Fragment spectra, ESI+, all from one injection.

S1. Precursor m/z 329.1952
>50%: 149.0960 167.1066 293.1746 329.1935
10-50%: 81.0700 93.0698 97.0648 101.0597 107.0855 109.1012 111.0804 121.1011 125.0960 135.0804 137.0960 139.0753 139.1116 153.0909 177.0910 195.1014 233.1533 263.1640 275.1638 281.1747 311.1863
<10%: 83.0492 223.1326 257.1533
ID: No confident match or formula. RT 3.3 min.

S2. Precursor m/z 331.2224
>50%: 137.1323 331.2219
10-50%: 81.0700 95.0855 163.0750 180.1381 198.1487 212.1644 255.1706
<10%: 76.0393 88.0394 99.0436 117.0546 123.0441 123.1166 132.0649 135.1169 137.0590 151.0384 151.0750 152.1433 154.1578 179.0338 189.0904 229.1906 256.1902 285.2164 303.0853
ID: Fragments: 198.1487 C11H20NO2+, 137.1323 C10H17+, 81.0700 C6H9+. Ion C16H31N2O5+, likely [M+H]+ of C16H30N2O5; structure open. (p = 0.71). RT 2.6 min.

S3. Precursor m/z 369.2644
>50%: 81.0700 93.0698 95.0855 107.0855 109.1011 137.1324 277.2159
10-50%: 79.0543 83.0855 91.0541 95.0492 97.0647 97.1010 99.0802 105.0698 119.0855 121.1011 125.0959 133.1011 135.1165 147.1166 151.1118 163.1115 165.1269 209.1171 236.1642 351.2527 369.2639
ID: Tentative composition C21H37O5+. (p = 0.80). RT 4.0 min.

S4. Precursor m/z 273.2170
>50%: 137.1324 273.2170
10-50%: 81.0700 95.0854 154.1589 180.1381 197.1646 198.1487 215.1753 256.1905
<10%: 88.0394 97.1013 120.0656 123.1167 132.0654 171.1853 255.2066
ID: Ion C14H29N2O3+, likely [M+H]+ of C14H28N2O3; structure open. (p = 0.71). RT 2.7 min.

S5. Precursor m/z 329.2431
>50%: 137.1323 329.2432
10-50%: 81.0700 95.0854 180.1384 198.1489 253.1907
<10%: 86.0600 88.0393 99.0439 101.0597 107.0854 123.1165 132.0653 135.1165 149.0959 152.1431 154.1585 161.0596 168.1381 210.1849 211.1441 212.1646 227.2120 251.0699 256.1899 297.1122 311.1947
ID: Main product ions: 253.1907 C14H25N2O2+, 137.1323 C10H17+, 81.0700 C6H9+. Ion C17H33N2O4+, likely [M+H]+ of C17H32N2O4; structure open. (p = 0.79). RT 2.7 min.
Candidates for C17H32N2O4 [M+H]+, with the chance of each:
  0.10 CC(C)CCOC(=O)NCC1(C)CC(OC(N)=O)CC(C)(C)C1
  0.03 CCCOC(=O)NC1CC(C)(C)CC(C)(CNC(=O)OCC)C1
  0.87 other

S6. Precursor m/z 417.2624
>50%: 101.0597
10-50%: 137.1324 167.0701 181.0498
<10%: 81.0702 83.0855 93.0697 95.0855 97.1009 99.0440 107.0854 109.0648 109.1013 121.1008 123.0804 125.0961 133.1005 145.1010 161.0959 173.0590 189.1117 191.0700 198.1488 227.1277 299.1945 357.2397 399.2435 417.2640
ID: Fragment formulas: 167.0701 C9H11O3+, 101.0597 C5H9O2+. The ion is C25H37O5+. (p = 0.98). RT 4.4 min.

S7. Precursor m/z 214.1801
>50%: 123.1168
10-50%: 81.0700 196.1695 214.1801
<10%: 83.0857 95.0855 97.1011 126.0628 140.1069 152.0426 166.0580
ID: Main product ions: 196.1695 C12H22NO+, 140.1069 C8H14NO+, 123.1168 C9H15+, 97.1011 C7H13+, 83.0857 C6H11+, 81.0700 C6H9+. The ion is C12H24NO2+. (p = 1.00). RT 0.8 min.

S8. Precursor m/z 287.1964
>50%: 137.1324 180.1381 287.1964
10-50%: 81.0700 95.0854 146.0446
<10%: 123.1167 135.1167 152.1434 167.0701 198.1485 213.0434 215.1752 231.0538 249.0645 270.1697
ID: Fragments: 180.1381 C11H18NO+, 137.1324 C10H17+. Tentative composition C14H27N2O4+. (p = 0.79). RT 2.6 min.

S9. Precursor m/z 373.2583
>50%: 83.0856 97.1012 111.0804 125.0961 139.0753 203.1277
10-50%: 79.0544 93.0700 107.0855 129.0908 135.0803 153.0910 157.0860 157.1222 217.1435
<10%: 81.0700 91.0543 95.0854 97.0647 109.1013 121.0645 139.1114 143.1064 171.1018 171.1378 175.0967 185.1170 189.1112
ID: Ion C20H37O6+, likely [M+H]+ of C20H36O6; structure open. Likely class: Fatty Acyls. (p = 0.82). RT 6.6 min.

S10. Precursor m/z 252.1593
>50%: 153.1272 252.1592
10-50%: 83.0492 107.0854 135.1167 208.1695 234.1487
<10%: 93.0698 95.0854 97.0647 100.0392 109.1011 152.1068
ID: Peaks explained: 153.1272 C10H17O+, 135.1167 C10H15+. Ion C14H22NO3+, likely [M+H]+ of C14H21NO3; structure open. (p = 0.85). RT 3.4 min.

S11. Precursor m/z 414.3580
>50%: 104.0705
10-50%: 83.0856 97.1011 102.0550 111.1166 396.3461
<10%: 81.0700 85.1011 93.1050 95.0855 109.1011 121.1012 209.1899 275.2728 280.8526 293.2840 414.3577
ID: Fragments: 396.3461 C24H46NO3+, 104.0705 C4H10NO2+, 97.1011 C7H13+, 83.0856 C6H11+. The ion is C24H48NO4+. Likely class: Carboxylic acids and derivatives. (p = 1.00). RT 7.4 min.

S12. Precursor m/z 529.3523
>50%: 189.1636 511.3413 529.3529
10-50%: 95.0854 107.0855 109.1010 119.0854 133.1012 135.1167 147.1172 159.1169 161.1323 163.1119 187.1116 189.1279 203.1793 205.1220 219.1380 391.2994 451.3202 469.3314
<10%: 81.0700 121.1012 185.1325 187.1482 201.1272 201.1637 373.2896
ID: The ion is best explained as C32H49O6+. RT 6.9 min.

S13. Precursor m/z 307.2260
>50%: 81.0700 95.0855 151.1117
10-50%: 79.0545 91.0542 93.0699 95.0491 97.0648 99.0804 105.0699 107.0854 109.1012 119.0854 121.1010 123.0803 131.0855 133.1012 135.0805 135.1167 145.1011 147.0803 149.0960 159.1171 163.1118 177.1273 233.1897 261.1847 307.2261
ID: Fragments: 151.1117 C10H15O+, 95.0855 C7H11+. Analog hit: FA 18:2;O | [M+H-H2O]+ | delta +27.9949 | +CO. (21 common, 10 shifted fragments) Ion formula C19H31O3+. Treat the relationship as a lead only. RT 5.8 min.

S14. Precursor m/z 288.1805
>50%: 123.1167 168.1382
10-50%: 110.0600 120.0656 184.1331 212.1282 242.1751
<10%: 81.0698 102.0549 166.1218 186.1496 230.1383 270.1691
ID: Assigned ions: 168.1382 C10H18NO+, 123.1167 C9H15+. Ion C14H26NO5+, likely [M+H]+ of C14H25NO5; structure open. (p = 0.95). RT 3.6 min.

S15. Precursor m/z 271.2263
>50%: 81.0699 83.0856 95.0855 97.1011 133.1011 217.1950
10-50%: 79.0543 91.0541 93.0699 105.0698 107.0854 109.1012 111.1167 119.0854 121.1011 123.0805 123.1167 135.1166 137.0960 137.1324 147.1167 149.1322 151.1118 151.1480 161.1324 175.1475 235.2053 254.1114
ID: Assigned ions: 217.1950 C16H25+, 119.0854 C9H11+, 97.1011 C7H13+, 95.0855 C7H11+, 83.0856 C6H11+, 81.0699 C6H9+. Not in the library, but it fragments like 8-hydroxy-8-(3-octyloxiran-2-yl)octanoic acid (CCCCCCCCC1OC1C(O)CCCCCCC(=O)O) offset by -44.0262 = -C2H4O. (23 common, 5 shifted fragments) Ion C16H31O3+, neutral C16H30O3. Treat the relationship as a lead only. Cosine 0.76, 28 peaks. RT 5.5 min.

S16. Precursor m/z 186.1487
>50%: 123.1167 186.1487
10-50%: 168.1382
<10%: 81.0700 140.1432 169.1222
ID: The ion is C10H20NO2+. (p = 1.00). RT 1.5 min.

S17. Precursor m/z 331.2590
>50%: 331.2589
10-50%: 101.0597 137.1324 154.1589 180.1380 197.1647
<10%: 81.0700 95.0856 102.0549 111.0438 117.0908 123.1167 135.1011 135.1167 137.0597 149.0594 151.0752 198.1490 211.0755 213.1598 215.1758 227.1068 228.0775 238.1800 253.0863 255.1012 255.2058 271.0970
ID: Ion C17H35N2O4+, likely [M+H]+ of C17H34N2O4; structure open. (p = 0.79). RT 2.9 min.

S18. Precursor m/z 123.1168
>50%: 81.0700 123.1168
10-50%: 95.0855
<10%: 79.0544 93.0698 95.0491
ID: Assigned ions: 95.0855 C7H11+, 81.0700 C6H9+, 79.0544 C6H7+. The ion is C9H15+. (p = 1.00). RT 0.6 min.

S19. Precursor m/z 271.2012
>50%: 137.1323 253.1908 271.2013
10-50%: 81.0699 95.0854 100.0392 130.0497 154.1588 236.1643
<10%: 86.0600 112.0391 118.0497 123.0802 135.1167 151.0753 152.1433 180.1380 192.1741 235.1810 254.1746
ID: Ion C14H27N2O3+, likely [M+H]+ of C14H26N2O3; structure open. (p = 0.80). RT 2.3 min.

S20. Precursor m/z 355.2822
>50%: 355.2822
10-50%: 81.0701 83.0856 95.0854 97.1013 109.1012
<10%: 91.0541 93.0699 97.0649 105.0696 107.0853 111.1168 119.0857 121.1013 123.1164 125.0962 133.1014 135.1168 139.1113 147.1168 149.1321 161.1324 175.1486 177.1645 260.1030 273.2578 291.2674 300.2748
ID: Ion C21H39O4+, likely [M+H]+ of C21H38O4; structure open. (p = 0.93). RT 6.8 min.

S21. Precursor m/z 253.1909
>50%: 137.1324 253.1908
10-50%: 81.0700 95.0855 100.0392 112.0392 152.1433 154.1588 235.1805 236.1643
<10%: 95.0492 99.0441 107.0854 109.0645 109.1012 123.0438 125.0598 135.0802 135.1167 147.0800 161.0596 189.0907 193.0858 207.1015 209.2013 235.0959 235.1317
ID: Tentative composition C14H25N2O2+. (p = 0.75) Co-elutes with S19, which gives this ion as a fragment: possibly formed in the source. RT 2.3 min.

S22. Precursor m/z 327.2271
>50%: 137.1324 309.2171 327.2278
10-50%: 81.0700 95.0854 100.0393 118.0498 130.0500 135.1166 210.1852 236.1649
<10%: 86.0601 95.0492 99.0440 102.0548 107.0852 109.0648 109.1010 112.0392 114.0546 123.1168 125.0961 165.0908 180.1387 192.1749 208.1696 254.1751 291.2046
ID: Ion C17H31N2O4+, likely [M+H]+ of C17H30N2O4; structure open. (p = 0.74). RT 2.5 min.

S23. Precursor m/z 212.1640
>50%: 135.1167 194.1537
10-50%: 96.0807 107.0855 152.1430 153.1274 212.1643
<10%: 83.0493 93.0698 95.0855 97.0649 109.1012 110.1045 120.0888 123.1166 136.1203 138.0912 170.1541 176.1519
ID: Peaks explained: 194.1537 C12H20NO+, 153.1274 C10H17O+, 152.1430 C10H18N+, 135.1167 C10H15+, 107.0855 C8H11+, 96.0807 C6H10N+. The ion is C12H22NO2+. (p = 0.99). RT 3.0 min.

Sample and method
Source given for the study: Homo sapiens
Acquired on: Q Exactive
Study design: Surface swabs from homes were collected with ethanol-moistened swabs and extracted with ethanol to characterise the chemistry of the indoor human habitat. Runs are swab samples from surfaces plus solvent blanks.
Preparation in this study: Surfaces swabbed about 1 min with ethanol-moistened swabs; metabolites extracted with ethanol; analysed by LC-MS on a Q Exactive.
Setting: house
Material: surface swab
Extract: ethanol
Project: Homechem LCMS data
